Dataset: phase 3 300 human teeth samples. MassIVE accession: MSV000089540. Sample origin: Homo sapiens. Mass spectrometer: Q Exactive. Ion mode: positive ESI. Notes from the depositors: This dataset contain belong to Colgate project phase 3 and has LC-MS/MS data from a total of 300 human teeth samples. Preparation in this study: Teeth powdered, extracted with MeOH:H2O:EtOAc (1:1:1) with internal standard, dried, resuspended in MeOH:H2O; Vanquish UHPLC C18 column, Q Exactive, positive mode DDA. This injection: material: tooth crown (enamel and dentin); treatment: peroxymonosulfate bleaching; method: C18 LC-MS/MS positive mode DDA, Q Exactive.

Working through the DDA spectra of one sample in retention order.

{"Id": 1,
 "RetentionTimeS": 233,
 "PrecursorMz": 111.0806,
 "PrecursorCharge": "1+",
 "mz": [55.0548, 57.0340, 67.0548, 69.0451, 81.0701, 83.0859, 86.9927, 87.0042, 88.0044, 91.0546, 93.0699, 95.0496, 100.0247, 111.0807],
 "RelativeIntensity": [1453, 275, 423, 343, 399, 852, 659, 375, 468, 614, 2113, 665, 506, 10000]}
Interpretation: Composition C7H11O+; not identified further.
Assigned peaks: m/z 55.0548 C4H7+ (loss of C3H4O); m/z 57.0340 C3H5O+ (loss of C4H6); m/z 67.0548 C5H7+ (loss of C2H4O); m/z 81.0701 C6H9+ (loss of CH2O); m/z 83.0859 C6H11+ (loss of CO); m/z 93.0699 C7H9+ (loss of H2O); m/z 95.0496 C6H7O+ (loss of CH4); m/z 111.0807 C7H11O+ (precursor)

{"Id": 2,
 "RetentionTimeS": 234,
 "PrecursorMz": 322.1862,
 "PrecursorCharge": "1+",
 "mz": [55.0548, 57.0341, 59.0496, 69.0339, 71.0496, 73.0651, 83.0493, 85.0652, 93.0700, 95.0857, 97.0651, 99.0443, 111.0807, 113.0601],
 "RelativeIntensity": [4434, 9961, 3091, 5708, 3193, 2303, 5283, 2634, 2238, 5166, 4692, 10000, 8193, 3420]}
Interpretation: Composition C14H28NO7+; not identified further.
Assigned peaks: m/z 55.0548 C4H7+; m/z 57.0341 C3H5O+; m/z 59.0496 C3H7O+; m/z 69.0339 C4H5O+; m/z 71.0496 C4H7O+; m/z 73.0651 C4H9O+; m/z 83.0493 C5H7O+; m/z 85.0652 C5H9O+; m/z 93.0700 C7H9+; m/z 95.0857 C7H11+; m/z 97.0651 C6H9O+; m/z 99.0443 C5H7O2+; m/z 111.0807 C7H11O+; m/z 113.0601 C6H9O2+

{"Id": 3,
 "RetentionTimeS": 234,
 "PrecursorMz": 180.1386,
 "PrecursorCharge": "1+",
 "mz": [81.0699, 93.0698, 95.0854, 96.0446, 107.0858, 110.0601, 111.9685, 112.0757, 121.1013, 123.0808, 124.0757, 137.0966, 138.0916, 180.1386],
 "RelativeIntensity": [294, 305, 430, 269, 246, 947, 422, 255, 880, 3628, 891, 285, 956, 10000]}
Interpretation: Composition C11H18NO+; not identified further.
Assigned peaks: m/z 81.0699 C6H9+ (loss of C5H9NO); m/z 93.0698 C7H9+ (loss of C4H9NO); m/z 95.0854 C7H11+ (loss of C4H7NO); m/z 96.0446 C5H6NO+ (loss of C6H12); m/z 107.0858 C8H11+ (loss of C3H7NO); m/z 110.0601 C6H8NO+ (loss of C5H10); m/z 112.0757 C6H10NO+ (loss of C5H8); m/z 121.1013 C9H13+ (loss of C2H5NO); m/z 123.0808 C8H11O+ (loss of C3H7N); m/z 124.0757 C7H10NO+ (loss of C4H8); m/z 137.0966 C9H13O+ (loss of C2H5N); m/z 138.0916 C8H12NO+ (loss of C3H6); m/z 180.1386 C11H18NO+ (precursor)

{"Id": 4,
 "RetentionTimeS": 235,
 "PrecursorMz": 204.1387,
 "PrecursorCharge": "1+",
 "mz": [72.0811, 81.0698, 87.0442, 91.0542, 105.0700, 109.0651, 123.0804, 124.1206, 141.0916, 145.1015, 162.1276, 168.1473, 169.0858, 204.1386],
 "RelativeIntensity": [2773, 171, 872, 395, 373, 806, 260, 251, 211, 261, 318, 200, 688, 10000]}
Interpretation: Composition C13H18NO+; not identified further.
Assigned peaks: m/z 72.0811 C4H10N+ (loss of C9H8O); m/z 81.0698 C6H9+ (loss of C7H9NO); m/z 91.0542 C7H7+ (loss of C6H11NO); m/z 105.0700 C8H9+ (loss of C5H9NO); m/z 109.0651 C7H9O+ (loss of C6H9N); m/z 123.0804 C8H11O+ (loss of C5H7N); m/z 145.1015 C11H13+ (loss of C2H5NO); m/z 162.1276 C11H16N+ (loss of C2H2O); m/z 204.1386 C13H18NO+ (precursor)

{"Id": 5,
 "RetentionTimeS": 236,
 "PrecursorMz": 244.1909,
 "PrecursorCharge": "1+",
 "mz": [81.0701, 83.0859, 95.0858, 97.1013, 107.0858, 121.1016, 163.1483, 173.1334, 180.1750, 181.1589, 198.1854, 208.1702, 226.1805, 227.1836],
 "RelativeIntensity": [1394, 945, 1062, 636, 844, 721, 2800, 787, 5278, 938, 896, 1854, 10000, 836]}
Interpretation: Ion C13H26NO3+, likely [M+H]+ of C13H25NO3; structure open. Likely class: Fatty Acyls.
Assigned peaks: m/z 81.0701 C6H9+ (loss of C7H17NO3); m/z 83.0859 C6H11+ (loss of C7H15NO3); m/z 95.0858 C7H11+ (loss of C6H15NO3); m/z 97.1013 C7H13+ (loss of C6H13NO3); m/z 107.0858 C8H11+ (loss of C5H15NO3); m/z 121.1016 C9H13+ (loss of C4H13NO3); m/z 163.1483 C12H19+ (loss of CH7NO3); m/z 173.1334 C13H17+ (loss of H9NO3); m/z 180.1750 C12H22N+ (loss of CH2O2 + H2O); m/z 181.1589 C12H21O+ (loss of CH5NO2); m/z 198.1854 C12H24NO+ (loss of CH2O2); m/z 208.1702 C13H22NO+ (loss of 2 H2O); m/z 226.1805 C13H24NO2+ (loss of H2O)
Candidates for C13H25NO3 [M+H]+, with the chance of each: 13-amino-13-oxotridecanoic acid, NC(=O)CCCCCCCCCCCC(=O)O (in silico), p=0.21; something else, p=0.79

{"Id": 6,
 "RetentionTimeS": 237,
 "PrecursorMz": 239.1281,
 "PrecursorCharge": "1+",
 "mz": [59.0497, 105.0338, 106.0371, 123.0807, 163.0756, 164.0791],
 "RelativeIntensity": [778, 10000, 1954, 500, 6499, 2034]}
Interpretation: Ion C13H19O4+, likely [M+H]+ of C13H18O4; structure open.
Assigned peaks: m/z 59.0497 C3H7O+ (loss of C10H12O3); m/z 105.0338 C7H5O+ (loss of C6H14O3); m/z 123.0807 C8H11O+ (loss of C5H8O3); m/z 163.0756 C10H11O2+ (loss of C3H8O2)
Candidates for C13H18O4 [M+H]+, with the chance of each: 2-[2-(2-methoxyethoxy)ethoxy]-1-phenylethanone, COCCOCCOCC(=O)c1ccccc1, p=0.14; 1-(2-hydroxypropoxy)propan-2-yl benzoate, CC(O)COCC(C)OC(=O)c1ccccc1, p=0.09; something else, p=0.77

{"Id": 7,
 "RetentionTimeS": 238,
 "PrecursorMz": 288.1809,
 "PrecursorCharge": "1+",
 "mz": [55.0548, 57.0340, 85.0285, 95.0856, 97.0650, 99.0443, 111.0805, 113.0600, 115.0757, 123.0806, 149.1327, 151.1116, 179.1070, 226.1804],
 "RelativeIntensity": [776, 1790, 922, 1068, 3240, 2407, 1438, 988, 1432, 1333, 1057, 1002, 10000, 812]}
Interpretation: Ion C14H26NO5+, likely [M+NH4]+ of C14H22O5; structure open.
Assigned peaks: m/z 55.0548 C4H7+; m/z 57.0340 C3H5O+; m/z 85.0285 C4H5O2+; m/z 95.0856 C7H11+ (loss of C7H15NO5); m/z 97.0650 C6H9O+ (loss of C8H17NO4); m/z 99.0443 C5H7O2+ (loss of C9H19NO3); m/z 111.0805 C7H11O+ (loss of C7H15NO4); m/z 113.0600 C6H9O2+ (loss of C8H17NO3); m/z 115.0757 C6H11O2+ (loss of C8H15NO3); m/z 123.0806 C8H11O+ (loss of C6H15NO4); m/z 149.1327 C11H17+ (loss of C3H9NO5); m/z 151.1116 C10H15O+ (loss of C4H11NO4); m/z 179.1070 C11H15O2+ (loss of C3H11NO3); m/z 226.1804 C13H24NO2+ (loss of CH2O3)

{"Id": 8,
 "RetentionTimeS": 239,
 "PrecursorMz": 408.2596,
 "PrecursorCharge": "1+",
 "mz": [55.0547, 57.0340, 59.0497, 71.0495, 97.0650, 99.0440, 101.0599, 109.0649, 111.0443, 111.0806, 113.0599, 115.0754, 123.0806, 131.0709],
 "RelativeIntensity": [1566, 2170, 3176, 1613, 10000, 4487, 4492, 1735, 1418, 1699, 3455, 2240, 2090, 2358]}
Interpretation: Ion C19H38NO8+, likely [M+NH4]+ of C19H34O8; structure open.
Assigned peaks: m/z 55.0547 C4H7+; m/z 57.0340 C3H5O+; m/z 59.0497 C3H7O+; m/z 71.0495 C4H7O+; m/z 97.0650 C6H9O+; m/z 99.0440 C5H7O2+; m/z 101.0599 C5H9O2+; m/z 109.0649 C7H9O+; m/z 111.0443 C6H7O2+; m/z 111.0806 C7H11O+; m/z 113.0599 C6H9O2+; m/z 115.0754 C6H11O2+; m/z 123.0806 C8H11O+; m/z 131.0709 C6H11O3+

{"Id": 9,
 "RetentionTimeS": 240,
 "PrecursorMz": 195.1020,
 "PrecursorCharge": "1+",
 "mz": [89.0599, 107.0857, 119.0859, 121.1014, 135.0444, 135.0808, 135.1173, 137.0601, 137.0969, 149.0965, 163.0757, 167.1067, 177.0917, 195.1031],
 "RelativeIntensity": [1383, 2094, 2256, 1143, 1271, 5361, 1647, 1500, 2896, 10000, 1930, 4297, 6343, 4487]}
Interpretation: Ion C11H15O3+, likely [M+H]+ of C11H14O3; structure open.
Assigned peaks: m/z 107.0857 C8H11+ (loss of C3H4O3); m/z 119.0859 C9H11+ (loss of C2H4O3); m/z 121.1014 C9H13+ (loss of C2H2O3); m/z 135.0444 C8H7O2+ (loss of C3H8O); m/z 135.0808 C9H11O+ (loss of C2H4O2); m/z 137.0601 C8H9O2+ (loss of C3H6O); m/z 137.0969 C9H13O+ (loss of C2H2O2); m/z 149.0965 C10H13O+ (loss of CH2O2); m/z 163.0757 C10H11O2+ (loss of CH4O); m/z 167.1067 C10H15O2+ (loss of CO); m/z 177.0917 C11H13O2+ (loss of H2O); m/z 195.1031 C11H15O3+ (precursor)

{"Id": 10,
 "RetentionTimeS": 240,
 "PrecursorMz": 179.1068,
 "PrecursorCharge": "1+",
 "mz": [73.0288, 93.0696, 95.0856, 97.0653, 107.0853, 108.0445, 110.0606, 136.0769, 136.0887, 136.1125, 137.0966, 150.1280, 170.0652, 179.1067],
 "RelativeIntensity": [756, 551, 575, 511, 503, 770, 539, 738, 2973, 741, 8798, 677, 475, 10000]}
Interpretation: Composition C11H15O2+; not identified further.
Assigned peaks: m/z 73.0288 C3H5O2+ (loss of C8H10); m/z 93.0696 C7H9+ (loss of C4H6O2); m/z 95.0856 C7H11+ (loss of C4H4O2); m/z 97.0653 C6H9O+ (loss of C5H6O); m/z 107.0853 C8H11+ (loss of C3H4O2); m/z 136.0887 C9H12O+•; m/z 137.0966 C9H13O+ (loss of C2H2O); m/z 179.1067 C11H15O2+ (precursor)

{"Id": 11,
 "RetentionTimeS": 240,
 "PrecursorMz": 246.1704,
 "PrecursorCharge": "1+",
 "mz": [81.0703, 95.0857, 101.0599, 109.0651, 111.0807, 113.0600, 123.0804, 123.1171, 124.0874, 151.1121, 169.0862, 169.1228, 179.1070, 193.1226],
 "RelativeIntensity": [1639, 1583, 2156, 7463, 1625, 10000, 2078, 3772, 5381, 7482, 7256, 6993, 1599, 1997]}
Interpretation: Ion C12H24NO4+, likely [M+NH4]+ of C12H20O4; structure open.
Assigned peaks: m/z 81.0703 C6H9+ (loss of C6H15NO4); m/z 95.0857 C7H11+ (loss of C5H13NO4); m/z 101.0599 C5H9O2+ (loss of C7H15NO2); m/z 109.0651 C7H9O+ (loss of C5H15NO3); m/z 111.0807 C7H11O+ (loss of C5H13NO3); m/z 113.0600 C6H9O2+ (loss of C6H15NO2); m/z 123.0804 C8H11O+ (loss of C4H13NO3); m/z 123.1171 C9H15+ (loss of C3H9NO4); m/z 151.1121 C10H15O+ (loss of C2H9NO3); m/z 169.0862 C9H13O3+ (loss of C3H11NO); m/z 169.1228 C10H17O2+ (loss of C2H7NO2); m/z 179.1070 C11H15O2+ (loss of CH9NO2); m/z 193.1226 C12H17O2+ (loss of 2 H2O + NH3)

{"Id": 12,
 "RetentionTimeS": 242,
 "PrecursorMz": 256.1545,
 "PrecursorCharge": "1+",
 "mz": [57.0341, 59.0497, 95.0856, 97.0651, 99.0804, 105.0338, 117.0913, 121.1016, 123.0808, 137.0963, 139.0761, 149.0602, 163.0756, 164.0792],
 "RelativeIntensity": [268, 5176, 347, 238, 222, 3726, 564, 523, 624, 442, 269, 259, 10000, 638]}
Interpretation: Ion C13H22NO4+, likely [M+NH4]+ of C13H18O4; structure open.
Assigned peaks: m/z 59.0497 C3H7O+ (loss of C10H15NO3); m/z 105.0338 C7H5O+ (loss of C6H17NO3); m/z 117.0913 C6H13O2+ (loss of C7H9NO2); m/z 121.1016 C9H13+ (loss of C4H9NO4); m/z 123.0808 C8H11O+ (loss of C5H11NO3); m/z 137.0963 C9H13O+ (loss of C4H9NO3); m/z 163.0756 C10H11O2+ (loss of C3H11NO2)
Candidates for C13H18O4 [M+NH4]+, with the chance of each: 1-(2-hydroxypropoxy)propan-2-yl benzoate, CC(O)COCC(C)OC(=O)c1ccccc1, p=0.13; 1-(1-hydroxypropan-2-yloxy)propan-2-yl benzoate, CC(CO)OCC(C)OC(=O)c1ccccc1, p=0.10; 2-(2-hydroxypropoxy)propyl benzoate, CC(O)COC(C)COC(=O)c1ccccc1, p=0.04; 2-(1-hydroxypropan-2-yloxy)propyl benzoate, CC(CO)OC(C)COC(=O)c1ccccc1, p=0.03; something else, p=0.70

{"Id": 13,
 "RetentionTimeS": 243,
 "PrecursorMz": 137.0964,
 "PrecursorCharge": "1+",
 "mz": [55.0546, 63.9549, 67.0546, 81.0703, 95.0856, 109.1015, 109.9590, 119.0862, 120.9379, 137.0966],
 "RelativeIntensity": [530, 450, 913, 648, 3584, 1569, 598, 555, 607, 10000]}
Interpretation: Composition C9H13O+; not identified further.
Assigned peaks: m/z 55.0546 C4H7+ (loss of C5H6O); m/z 67.0546 C5H7+ (loss of C4H6O); m/z 81.0703 C6H9+ (loss of C3H4O); m/z 95.0856 C7H11+ (loss of C2H2O); m/z 109.1015 C8H13+ (loss of CO); m/z 119.0862 C9H11+ (loss of H2O); m/z 137.0966 C9H13O+ (precursor)

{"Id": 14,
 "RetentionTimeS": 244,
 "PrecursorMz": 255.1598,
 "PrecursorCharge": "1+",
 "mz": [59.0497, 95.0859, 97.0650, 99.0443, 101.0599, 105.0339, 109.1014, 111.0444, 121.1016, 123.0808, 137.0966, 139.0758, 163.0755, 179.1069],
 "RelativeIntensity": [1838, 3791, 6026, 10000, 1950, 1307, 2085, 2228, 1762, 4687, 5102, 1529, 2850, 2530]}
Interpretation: Ion C14H23O4+, likely [M+H]+ of C14H22O4; structure open.
Assigned peaks: m/z 59.0497 C3H7O+ (loss of C11H16O3); m/z 95.0859 C7H11+ (loss of C7H12O4); m/z 97.0650 C6H9O+ (loss of C8H14O3); m/z 99.0443 C5H7O2+ (loss of C9H16O2); m/z 101.0599 C5H9O2+ (loss of C9H14O2); m/z 105.0339 C7H5O+ (loss of C7H18O3); m/z 109.1014 C8H13+ (loss of C6H10O4); m/z 111.0444 C6H7O2+ (loss of C8H16O2); m/z 121.1016 C9H13+ (loss of C5H10O4); m/z 123.0808 C8H11O+ (loss of C6H12O3); m/z 137.0966 C9H13O+ (loss of C5H10O3); m/z 139.0758 C8H11O2+ (loss of C6H12O2); m/z 179.1069 C11H15O2+ (loss of C3H8O2)

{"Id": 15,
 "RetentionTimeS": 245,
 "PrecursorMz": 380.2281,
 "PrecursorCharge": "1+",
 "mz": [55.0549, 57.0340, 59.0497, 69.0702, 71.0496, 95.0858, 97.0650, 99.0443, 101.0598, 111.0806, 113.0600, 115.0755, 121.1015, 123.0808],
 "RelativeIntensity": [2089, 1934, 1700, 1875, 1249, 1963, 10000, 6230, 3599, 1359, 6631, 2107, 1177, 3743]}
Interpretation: Ion C17H34NO8+, likely [M+NH4]+ of C17H30O8; structure open.
Assigned peaks: m/z 55.0549 C4H7+; m/z 57.0340 C3H5O+; m/z 59.0497 C3H7O+; m/z 69.0702 C5H9+; m/z 71.0496 C4H7O+; m/z 95.0858 C7H11+; m/z 97.0650 C6H9O+; m/z 99.0443 C5H7O2+; m/z 101.0598 C5H9O2+; m/z 111.0806 C7H11O+; m/z 113.0600 C6H9O2+; m/z 115.0755 C6H11O2+; m/z 121.1015 C9H13+; m/z 123.0808 C8H11O+

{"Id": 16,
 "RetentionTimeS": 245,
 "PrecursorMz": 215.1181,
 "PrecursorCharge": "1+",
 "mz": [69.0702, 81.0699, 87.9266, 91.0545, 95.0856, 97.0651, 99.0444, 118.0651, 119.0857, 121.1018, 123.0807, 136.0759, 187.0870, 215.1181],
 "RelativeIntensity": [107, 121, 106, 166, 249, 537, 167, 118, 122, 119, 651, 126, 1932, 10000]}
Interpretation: Ion C13H15N2O+, likely [M+H]+ of C13H14N2O; structure open.
Assigned peaks: m/z 69.0702 C5H9+ (loss of C8H6N2O); m/z 81.0699 C6H9+ (loss of C7H6N2O); m/z 91.0545 C7H7+ (loss of C6H8N2O); m/z 95.0856 C7H11+ (loss of C6H4N2O); m/z 97.0651 C6H9O+ (loss of C7H6N2); m/z 118.0651 C8H8N+ (loss of C5H7NO); m/z 119.0857 C9H11+ (loss of C4H4N2O); m/z 121.1018 C9H13+ (loss of C4H2N2O); m/z 123.0807 C8H11O+ (loss of C5H4N2); m/z 136.0759 C8H10NO+ (loss of C5H5N); m/z 187.0870 C11H11N2O+ (loss of C2H4); m/z 215.1181 C13H15N2O+ (precursor)

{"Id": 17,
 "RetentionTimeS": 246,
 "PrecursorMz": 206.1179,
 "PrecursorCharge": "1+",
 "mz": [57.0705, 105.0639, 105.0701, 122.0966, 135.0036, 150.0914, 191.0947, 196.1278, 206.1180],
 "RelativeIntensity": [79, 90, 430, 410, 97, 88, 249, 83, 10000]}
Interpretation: Composition C12H16NO2+; not identified further.
Assigned peaks: m/z 57.0705 C4H9+ (loss of C8H7NO2); m/z 105.0701 C8H9+ (loss of C4H7NO2); m/z 122.0966 C8H12N+ (loss of C4H4O2); m/z 150.0914 C9H12NO+ (loss of C3H4O); m/z 191.0947 C11H13NO2+•; m/z 206.1180 C12H16NO2+ (precursor)

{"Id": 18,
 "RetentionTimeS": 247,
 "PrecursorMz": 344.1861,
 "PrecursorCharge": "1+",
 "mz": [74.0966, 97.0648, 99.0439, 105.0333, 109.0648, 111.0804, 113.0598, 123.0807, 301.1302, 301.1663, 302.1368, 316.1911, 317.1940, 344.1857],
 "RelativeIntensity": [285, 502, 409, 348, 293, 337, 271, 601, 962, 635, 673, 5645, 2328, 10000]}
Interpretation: Composition C20H26NO4+; not identified further.
Assigned peaks: m/z 74.0966 C4H12N+; m/z 97.0648 C6H9O+; m/z 99.0439 C5H7O2+; m/z 105.0333 C7H5O+; m/z 109.0648 C7H9O+; m/z 111.0804 C7H11O+; m/z 113.0598 C6H9O2+; m/z 123.0807 C8H11O+; m/z 316.1911 C19H26NO3+ (loss of CO); m/z 344.1857 C20H26NO4+ (precursor)

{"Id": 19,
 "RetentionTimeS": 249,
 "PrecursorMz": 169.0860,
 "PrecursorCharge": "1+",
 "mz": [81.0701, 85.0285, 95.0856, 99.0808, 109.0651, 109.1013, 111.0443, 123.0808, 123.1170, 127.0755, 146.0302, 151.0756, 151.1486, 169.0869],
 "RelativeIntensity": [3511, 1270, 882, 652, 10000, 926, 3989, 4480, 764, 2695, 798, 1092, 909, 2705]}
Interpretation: Composition C9H13O3+; not identified further.
Assigned peaks: m/z 81.0701 C6H9+ (loss of C3H4O3); m/z 85.0285 C4H5O2+ (loss of C5H8O); m/z 95.0856 C7H11+ (loss of C2H2O3); m/z 99.0808 C6H11O+ (loss of C3H2O2); m/z 109.0651 C7H9O+ (loss of C2H4O2); m/z 111.0443 C6H7O2+ (loss of C3H6O); m/z 123.0808 C8H11O+ (loss of CH2O2); m/z 127.0755 C7H11O2+ (loss of C2H2O); m/z 151.0756 C9H11O2+ (loss of H2O); m/z 169.0869 C9H13O3+ (precursor)

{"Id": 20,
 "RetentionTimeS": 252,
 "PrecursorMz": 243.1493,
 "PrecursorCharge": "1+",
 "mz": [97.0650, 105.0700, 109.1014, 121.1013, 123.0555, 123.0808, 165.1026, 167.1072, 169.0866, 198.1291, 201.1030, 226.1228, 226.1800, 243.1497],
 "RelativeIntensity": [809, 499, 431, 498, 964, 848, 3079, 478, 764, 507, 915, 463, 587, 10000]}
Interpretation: Ion C15H19N2O+, likely [M+H]+ of C15H18N2O; structure open.
Assigned peaks: m/z 97.0650 C6H9O+ (loss of C9H10N2); m/z 105.0700 C8H9+ (loss of C7H10N2O); m/z 109.1014 C8H13+ (loss of C7H6N2O); m/z 121.1013 C9H13+ (loss of C6H6N2O); m/z 123.0555 C6H7N2O+ (loss of C9H12); m/z 123.0808 C8H11O+ (loss of C7H8N2); m/z 165.1026 C9H13N2O+ (loss of C6H6); m/z 198.1291 C14H16N+ (loss of CH3NO); m/z 201.1030 C12H13N2O+ (loss of C3H6); m/z 226.1228 C15H16NO+ (loss of NH3); m/z 243.1497 C15H19N2O+ (precursor)
